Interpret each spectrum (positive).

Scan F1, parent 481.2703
strong (>30%): 91.055 [C7H7+] 109.065 [C7H9O+] 120.081 [C8H10N+] 145.101 [C11H13+] 173.096 [C12H13O+] 292.170 [C20H22NO+] 294.186 [C20H24NO+] 402.242 [C27H32NO2+ (CH5NO3 lost)] 464.243 [C28H34NO5+ (NH3 lost)]
medium (5-30%): 105.070 [C8H9+] 119.086 [C9H11+] 121.065 [C8H9O+] 133.101 [C10H13+] 173.133 [C13H17+] 174.091 [C11H12NO+] 185.132 [C14H17+] 240.138 [C16H18NO+] 266.153 [C18H20NO+] 320.201 [C22H26NO+] 358.216 384.232 [C27H30NO+ (CH7NO4 lost)] 420.254 [C27H34NO3+ (CH3NO2 lost)]
Which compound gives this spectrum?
Likely formula C28H33NO5 ([M+NH4]+, ion C28H37N2O5+). Confidence 0.95. Retention time: 3.6 min.
Structure candidates for C28H33NO5 [M+NH4]+, most likely first: 0.21 cytochalasin Z16, CC1=CC2C=CCC(C)C(=O)C(C)C=COC(=O)OC23C(=O)NC(Cc2ccccc2)C3C1C | 0.79 not listed

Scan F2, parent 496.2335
strong (>30%): 91.055 [C7H7+] 109.065 [C7H9O+] 120.081 [C8H10N+] 131.085 [C10H11+] 159.080 [C11H11O+] 258.149 [C16H20NO2+]
medium (5-30%): 105.070 [C8H9+] 107.086 [C8H11+] 117.070 [C9H9+] 119.086 [C9H11+] 125.060 [C7H9O2+] 135.081 [C9H11O+] 143.085 [C11H11+] 145.101 [C11H13+] 146.060 [C9H8NO+] 155.070 171.117 [C13H15+] 172.076 [C11H10NO+] 240.138 [C16H18NO+] 416.223 [C27H30NO3+ (CH4O4 lost)] 434.231 496.232 [C28H34NO7+ (precursor)]
What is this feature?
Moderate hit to Cytochalasine, C1(O)=NC(Cc2ccccc2)C2C(C)C3(C)OC3C3C=CCC(C)C(=O)C(C)(O)C=COC(=O)OC132; C28H33NO7 as [M+H]+. The formula is firmer than the structure. (Alkaloids and derivatives > Cytochalasans). Retention time: 3.6 min.

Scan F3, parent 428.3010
strong (>30%): 172.097 [C8H14NO3+] 392.280 [C23H38NO4+ (2 H2O lost)]
medium (5-30%): 67.055 [C5H7+] 81.071 [C6H9+] 95.086 [C7H11+] 96.081 [C6H10N+] 108.081 [C7H10N+] 126.092 [C7H12NO+] 154.086 [C8H12NO2+] 190.107 [C8H16NO4+] 410.289 [C23H40NO5+ (H2O lost)] 428.302 [C23H42NO6+ (precursor)]
weak (<5%): 69.071 [C5H9+] 91.055 [C7H7+] 109.102 [C8H13+] 409.112
Annotation?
Composition C23H42NO6+; not identified further. Confidence 0.99. Retention time: 3.6 min.

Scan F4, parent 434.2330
strong (>30%): 91.055 [C7H7+] 120.081 [C8H10N+] 145.102 [C11H13+] 416.220 434.232 [C27H32NO4+ (precursor)]
medium (5-30%): 93.071 [C7H9+] 95.086 [C7H11+] 105.071 [C8H9+] 107.050 [C7H7O+] 109.065 [C7H9O+] 119.086 [C9H11+] 131.086 [C10H11+] 135.081 [C9H11O+] 136.076 [C8H10NO+] 159.081 [C11H11O+] 161.096 [C11H13O+] 173.097 [C12H13O+] 258.150 [C16H20NO2+] 264.139 [C18H18NO+] 308.165 [C20H22NO2+] 372.199 [C25H26NO2+ (C2H6O2 lost)] 398.211 [C27H28NO2+ (2 H2O lost)]
What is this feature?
Composition C27H32NO4+; not identified further. Possibly formed in the source. Confidence 1.00. Retention time: 3.6 min.

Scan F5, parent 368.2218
strong (>30%): 85.065 [C5H9O+] 91.055 [C7H7+] 119.086 [C9H11+] 120.081 [C8H10N+] 172.076 [C11H10NO+] 200.106 [C13H14NO+] 266.154 [C18H20NO+] 284.164 [C18H22NO2+ (C5H8O lost)] 350.210 [C23H28NO2+ (H2O lost)] 368.222 [C23H30NO3+ (precursor)]
medium (5-30%): 93.070 [C7H9+] 105.070 [C8H9+] 117.070 [C9H9+] 133.101 [C10H13+] 145.101 [C11H13+] 146.060 [C9H8NO+] 173.133 [C13H17+] 223.148 [C17H19+] 256.169 [C17H22NO+] 320.201 [C22H26NO+ (CH4O2 lost)] 322.217 [C22H28NO+ (CH2O2 lost)] 332.200 [C23H26NO+ (2 H2O lost)]
What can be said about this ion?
Composition C23H30NO3+; not identified further. Confidence 0.97. Retention time: 3.7 min.

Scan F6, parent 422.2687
strong (>30%): 119.086 [C9H11+] 120.081 [C8H10N+] 266.154 [C18H20NO+] 404.259 [C27H34NO2+ (H2O lost)] 422.268 [C27H36NO3+ (precursor)]
medium (5-30%): 91.055 [C7H7+] 93.070 [C7H9+] 95.086 [C7H11+] 105.070 [C8H9+] 107.086 [C8H11+] 109.101 [C8H13+] 121.065 [C8H9O+] 121.101 [C9H13+] 133.101 [C10H13+] 145.101 [C11H13+] 147.117 [C11H15+] 173.133 [C13H17+] 174.091 [C11H12NO+] 175.099 [C11H13NO+•] 239.180 [C18H23+] 376.263 [C26H34NO+ (CH2O2 lost)] 386.247 [C27H32NO+ (2 H2O lost)]
What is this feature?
Composition C27H36NO3+; not identified further. Confidence 1.00. Retention time: 3.7 min.

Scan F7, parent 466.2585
strong (>30%): 91.055 [C7H7+] 120.081 [C8H10N+] 145.101 [C11H13+] 350.211 [C23H28NO2+] 448.248 [C28H34NO4+ (H2O lost)] 466.256 [C28H36NO5+ (precursor)]
medium (5-30%): 93.070 [C7H9+] 105.070 [C8H9+] 119.086 [C9H11+] 121.065 [C8H9O+] 133.101 [C10H13+] 162.091 [C10H12NO+] 173.096 [C12H13O+] 174.091 [C11H12NO+] 185.132 [C14H17+] 195.117 [C15H15+] 266.154 [C18H20NO+] 280.170 [C19H22NO+] 292.169 [C20H22NO+] 412.227 [C28H30NO2+ (3 H2O lost)] 418.236 430.238 [C28H32NO3+ (2 H2O lost)]
Identity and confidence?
Composition C28H36NO5+; not identified further. Confidence 0.99. Retention time: 3.7 min.

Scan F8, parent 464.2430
strong (>30%): 91.055 [C7H7+] 119.086 [C9H11+] 120.081 [C8H10N+] 127.039 [C6H7O3+] 145.101 [C11H13+] 266.153 [C18H20NO+] 292.169 [C20H22NO+] 390.242 416.221 [C27H30NO3+ (CH4O2 lost)] 434.232 [C27H32NO4+ (CH2O lost)] 446.231 [C28H32NO4+ (H2O lost)]
medium (5-30%): 93.070 [C7H9+] 105.070 [C8H9+] 121.065 [C8H9O+] 131.085 [C10H11+] 133.101 [C10H13+] 173.096 [C12H13O+] 174.091 [C11H12NO+] 280.169 [C19H22NO+] 308.200 [C21H26NO+] 402.243 [C27H32NO2+ (CH2O3 lost)] 428.221 [C28H30NO3+ (2 H2O lost)]
Which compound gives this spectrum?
Composition C28H34NO5+; not identified further. Confidence 0.99. Retention time: 3.7 min.

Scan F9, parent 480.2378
strong (>30%): 91.055 [C7H7+] 109.065 [C7H9O+] 120.081 [C8H10N+] 145.101 [C11H13+] 240.138 [C16H18NO+]
medium (5-30%): 71.050 [C4H7O+] 93.071 [C7H9+] 95.086 [C7H11+] 105.070 [C8H9+] 119.086 [C9H11+] 133.102 [C10H13+] 143.086 [C11H11+] 173.096 [C12H13O+] 174.091 [C11H12NO+] 195.117 [C15H15+] 212.143 [C15H18N+] 266.154 [C18H20NO+] 292.169 [C20H22NO+] 320.201 [C22H26NO+] 404.258 448.248 480.235 [C28H34NO6+ (precursor)]
Which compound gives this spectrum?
Composition C28H34NO6+; not identified further. Confidence 1.00. Retention time: 3.7 min.

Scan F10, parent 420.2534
strong (>30%): 91.055 [C7H7+] 93.070 [C7H9+] 95.086 [C7H11+] 105.070 [C8H9+] 107.086 [C8H11+] 119.086 [C9H11+] 120.081 [C8H10N+] 133.101 [C10H13+] 135.117 [C10H15+] 145.101 [C11H13+] 237.164 [C18H21+] 258.149 [C16H20NO2+] 374.247 [C26H32NO+ (CH2O2 lost)] 402.242 [C27H32NO2+ (H2O lost)] 420.252 [C27H34NO3+ (precursor)]
medium (5-30%): 109.065 [C7H9O+] 109.101 [C8H13+] 155.071 [C8H11O3+] 163.112 [C11H15O+] 172.076 [C11H10NO+] 227.179 [C17H23+] 384.232 [C27H30NO+ (2 H2O lost)]
What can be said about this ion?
Composition C27H34NO3+; not identified further. Confidence 0.99. Retention time: 3.7 min.

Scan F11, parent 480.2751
strong (>30%): 71.050 [C4H7O+] 91.055 [C7H7+] 109.065 [C7H9O+] 119.086 [C9H11+] 120.081 [C8H10N+] 133.101 [C10H13+] 145.101 [C11H13+] 173.096 [C12H13O+] 240.138 [C16H18NO+] 292.170 [C20H22NO+] 404.260 [C27H34NO2+ (C2H4O3 lost)] 430.238 [C28H32NO3+ (CH6O2 lost)] 448.248 [C28H34NO4+ (CH4O lost)]
medium (5-30%): 93.070 [C7H9+] 105.070 [C8H9+] 121.065 [C8H9O+] 174.091 [C11H12NO+] 195.117 [C15H15+] 212.143 [C15H18N+] 266.153 [C18H20NO+] 322.217 [C22H28NO+] 418.237 [C27H32NO3+ (C2H6O2 lost)]
Which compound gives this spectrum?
Composition C29H38NO5+; not identified further. Confidence 0.99. Retention time: 3.7 min.

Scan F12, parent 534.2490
strong (>30%): 414.204 [C25H29NNaO3+] 458.231 534.248 [C29H37NNaO7+ (precursor)]
medium (5-30%): 367.174 428.222
weak (<5%): 316.168 [C20H23NNaO+] 323.150 [C17H23O6+]
What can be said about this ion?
Likely formula C29H37NO7 ([M+Na]+, ion C29H37NNaO7+). Confidence 0.98. Retention time: 3.9 min.

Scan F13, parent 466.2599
strong (>30%): 91.055 [C7H7+] 120.081 [C8H10N+] 145.102 [C11H13+] 448.249 [C28H34NO4+ (H2O lost)] 466.259 [C28H36NO5+ (precursor)]
medium (5-30%): 55.055 [C4H7+] 81.071 [C6H9+] 101.061 [C5H9O2+] 105.070 [C8H9+] 107.086 [C8H11+] 119.086 [C9H11+] 131.086 [C10H11+] 133.102 [C10H13+] 172.076 [C11H10NO+] 173.096 [C12H13O+] 173.133 [C13H17+] 191.107 [C12H15O2+] 240.139 [C16H18NO+] 258.149 [C16H20NO2+] 320.202 [C22H26NO+] 412.227 [C28H30NO2+ (3 H2O lost)] 430.239 [C28H32NO3+ (2 H2O lost)]
Identity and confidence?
Best ion formula, uncertain: C28H36NO5+. Possibly formed in the source. Confidence 0.70. Retention time: 3.9 min.

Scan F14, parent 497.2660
strong (>30%): 91.055 [C7H7+] 109.065 [C7H9O+]
medium (5-30%): 71.050 [C4H7O+] 79.055 [C6H7+] 81.071 [C6H9+] 105.071 [C8H9+] 119.086 [C9H11+] 120.081 [C8H10N+] 133.101 [C10H13+] 135.081 [C9H11O+] 143.086 [C11H11+] 145.101 [C11H13+] 155.071 [C8H11O3+] 161.096 [C11H13O+] 172.076 [C11H10NO+] 173.133 [C13H17+] 186.128 [C13H16N+] 258.149 [C16H20NO2+] 310.181 [C20H24NO2+] 338.212 [C22H28NO2+] 418.239 [C27H32NO3+ (CH5NO3 lost)] 480.239 [C28H34NO6+ (NH3 lost)]
What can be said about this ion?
Likely formula C28H33NO6 ([M+NH4]+, ion C28H37N2O6+). Confidence 0.99. Retention time: 4.0 min.
Structure candidates for C28H33NO6 [M+NH4]+, most likely first: 0.28 CC1C=COC(=O)OC23C(O)=NC(Cc4ccccc4)C2C(C)C2(C)OC2C3C=CCC(C)C1=O | 0.72 not listed

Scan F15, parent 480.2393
strong (>30%): 91.055 [C7H7+] 109.065 [C7H9O+] 120.081 [C8H10N+]
medium (5-30%): 71.050 [C4H7O+] 81.071 [C6H9+] 95.050 [C6H7O+] 105.070 [C8H9+] 107.086 [C8H11+] 119.086 [C9H11+] 131.086 [C10H11+] 133.101 [C10H13+] 135.081 [C9H11O+] 143.086 [C11H11+] 145.102 [C11H13+] 155.071 [C8H11O3+] 161.096 [C11H13O+] 173.133 [C13H17+] 258.149 [C16H20NO2+] 292.170 [C20H22NO+] 310.181 [C20H24NO2+] 338.212 [C22H28NO2+] 388.228 [C26H30NO2+ (C2H4O4 lost)]
Which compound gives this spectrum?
Composition C28H34NO6+; not identified further. Confidence 0.98. Retention time: 4.0 min.
Structure candidates, most likely first: 0.10 CC1CC=CC2C3OC3(C)C(C)C3C(Cc4ccccc4)NC(=O)C23OC(=O)OCCC(C)(O)C1=O as [M+H-H2O]+ | 0.07 CC1C=COC(=O)OC23C(O)=NC(Cc4ccccc4)C2C(C)C2(C)OC2C3C=CCC(C)C1=O as [M+H]+ | 0.83 not listed

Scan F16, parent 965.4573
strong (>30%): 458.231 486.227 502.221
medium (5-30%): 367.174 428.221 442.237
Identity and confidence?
Not annotated. Retention time: 4.0 min.

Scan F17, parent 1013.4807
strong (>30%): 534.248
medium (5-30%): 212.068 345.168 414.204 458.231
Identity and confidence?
Not annotated. Retention time: 4.0 min.

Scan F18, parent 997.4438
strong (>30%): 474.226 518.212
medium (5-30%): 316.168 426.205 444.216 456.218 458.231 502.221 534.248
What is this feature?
Unassigned. Retention time: 4.0 min.

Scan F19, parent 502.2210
strong (>30%): 458.232 [C27H33NNaO4+ (CO2 lost)] 502.221 [C28H33NNaO6+ (precursor)]
medium (5-30%): 349.167 [C19H25O6+] 367.176 [C20H26NNaO4+•]
weak (<5%): 458.297
Annotation?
Likely formula C28H33NO6 ([M+Na]+, ion C28H33NNaO6+). Likely class: Isoindoles and derivatives. Confidence 0.99. Retention time: 4.0 min.
Structure candidates for C28H33NO6 [M+Na]+, most likely first: 0.09 CC1C=COC(=O)OC23C(O)=NC(Cc4ccccc4)C2C(C)C2(C)OC2C3C=CCC(C)C1=O | 0.03 CC1=C(C)C2C(Cc3ccccc3)NC(=O)C23OC(=O)OC=CC(C)C(=O)C(C)CC=CC3C1O (in silico) | 0.88 not listed

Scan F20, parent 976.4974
strong (>30%): 109.065 [C7H9O+] 480.239 [C28H34NO6+]
medium (5-30%): 71.050 [C4H7O+] 81.071 [C6H9+] 91.055 [C7H7+] 105.070 [C8H9+] 119.086 [C9H11+] 120.081 [C8H10N+] 133.101 [C10H13+] 135.081 [C9H11O+] 161.097 [C11H13O+] 173.133 [C13H17+] 258.149 [C16H20NO2+] 310.181 [C20H24NO2+] 320.202 [C22H26NO+] 338.213 [C22H28NO2+]
weak (<5%): 95.050 [C6H7O+] 145.102 [C11H13+] 155.071 [C8H11O3+] 240.139 [C16H18NO+] 400.228
What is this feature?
Likely formula C28H33NO6 ([2M+NH4]+, ion C56H70N3O12+). This ion alone may not settle the call. Confidence 0.91. Retention time: 4.0 min.

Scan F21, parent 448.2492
strong (>30%): 145.102 [C11H13+] 173.097 [C12H13O+] 292.171 [C20H22NO+] 430.239 [C28H32NO3+ (H2O lost)] 448.249 [C28H34NO4+ (precursor)]
medium (5-30%): 91.055 [C7H7+] 105.071 [C8H9+] 117.071 [C9H9+] 119.086 [C9H11+] 120.082 [C8H10N+] 121.065 [C8H9O+] 127.040 [C6H7O3+] 133.102 [C10H13+] 174.092 [C11H12NO+] 186.093 [C12H12NO+] 200.108 [C13H14NO+] 201.115 264.141 266.155 [C18H20NO+] 322.217 [C22H28NO+] 404.260 [C27H34NO2+ (CO2 lost)] 412.229 [C28H30NO2+ (2 H2O lost)]
Best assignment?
Composition C28H34NO4+; not identified further. Confidence 1.00. Retention time: 4.0 min.
Structure candidates for C28H33NO4 [M+H]+, most likely first: 0.30 arthriniumnin A, CC1=CCC(=O)OC23C(=O)NC(Cc4ccccc4)C2C(C)C(C)=CC3C=CCC(C)C1=O | 0.70 not listed

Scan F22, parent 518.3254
strong (>30%): 184.074 [C5H15NO4P+]
medium (5-30%): 86.097 [C5H12N+] 125.000 [C2H6O4P+] 518.324 [C26H49NO7P+ (precursor)]
weak (<5%): 60.082 [C3H10N+] 474.227
Identity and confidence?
[M+H]+ of LPC 18:3, C26H48NO7P (rule-based lipid annotation). Retention time: 4.0 min.

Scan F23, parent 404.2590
strong (>30%): 83.050 [C5H7O+] 145.102 [C11H13+] 292.171 [C20H22NO+] 404.260 [C27H34NO2+ (precursor)]
medium (5-30%): 55.055 91.055 [C7H7+] 105.071 [C8H9+] 107.086 [C8H11+] 117.071 [C9H9+] 119.087 [C9H11+] 120.082 [C8H10N+] 121.066 [C8H9O+] 131.086 [C10H11+] 133.102 [C10H13+] 173.097 [C12H13O+] 174.092 [C11H12NO+] 175.149 [C13H19+] 266.155 [C18H20NO+] 280.171 [C19H22NO+] 322.217 [C22H28NO+ (C5H6O lost)] 386.249 [C27H32NO+ (H2O lost)]
weak (<5%): 221.133 [C17H17+]
Annotation?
Composition C27H34NO2+; not identified further. Possibly formed in the source. Confidence 0.93. Retention time: 4.1 min.

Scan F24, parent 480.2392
strong (>30%): 109.065 [C7H9O+] 145.101 [C11H13+]
medium (5-30%): 71.050 [C4H7O+] 81.071 [C6H9+] 91.055 [C7H7+] 93.071 [C7H9+] 105.070 [C8H9+] 107.050 [C7H7O+] 119.086 [C9H11+] 120.081 [C8H10N+] 121.065 [C8H9O+] 133.101 [C10H13+] 136.076 [C8H10NO+] 173.097 [C12H13O+] 176.108 [C11H14NO+] 308.165 [C20H22NO2+] 310.180 [C20H24NO2+] 338.211 [C22H28NO2+] 388.228 [C26H30NO2+ (C2H4O4 lost)] 400.227 [C27H30NO2+ (CH4O4 lost)] 418.239 [C27H32NO3+ (CH2O3 lost)] 480.238 [C28H34NO6+ (precursor)]
Best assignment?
Composition C28H34NO6+; not identified further. Confidence 0.98. Retention time: 4.1 min.

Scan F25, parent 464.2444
strong (>30%): 91.055 [C7H7+] 119.086 [C9H11+] 120.081 [C8H10N+] 145.102 [C11H13+] 173.096 [C12H13O+] 174.092 [C11H12NO+] 266.155 [C18H20NO+] 292.170 [C20H22NO+] 446.233 [C28H32NO4+ (H2O lost)] 464.243 [C28H34NO5+ (precursor)]
medium (5-30%): 93.070 [C7H9+] 105.070 [C8H9+] 117.070 [C9H9+] 121.065 [C8H9O+] 133.102 [C10H13+] 162.091 [C10H12NO+] 201.128 [C14H17O+] 280.171 [C19H22NO+] 348.195 402.244 [C27H32NO2+ (CH2O3 lost)] 404.223 [C26H30NO3+ (C2H4O2 lost)] 428.222 [C28H30NO3+ (2 H2O lost)]
Which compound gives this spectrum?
Composition C28H34NO5+; not identified further. Confidence 1.00. Retention time: 4.1 min.
Structure candidates for C28H33NO5 [M+H]+, most likely first: 0.04 cytochalasin Z16, CC1=CC2C=CCC(C)C(=O)C(C)C=COC(=O)OC23C(=O)NC(Cc2ccccc2)C3C1C | 0.03 CC1=CCC(=O)OC23C(=O)NC(Cc4ccccc4)C2C(C)C(C)=CC3C=CCC(C)(O)C1=O (in silico) | 0.03 CC1=CC2C=CCC(C)C(=O)C(C)(O)C=CC(=O)OC23C(=O)NC(Cc2ccccc2)C3C1C (in silico) | 0.90 not listed

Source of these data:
Organism or sample type: Solanum tuberosum
Instrument: Orbitrap
This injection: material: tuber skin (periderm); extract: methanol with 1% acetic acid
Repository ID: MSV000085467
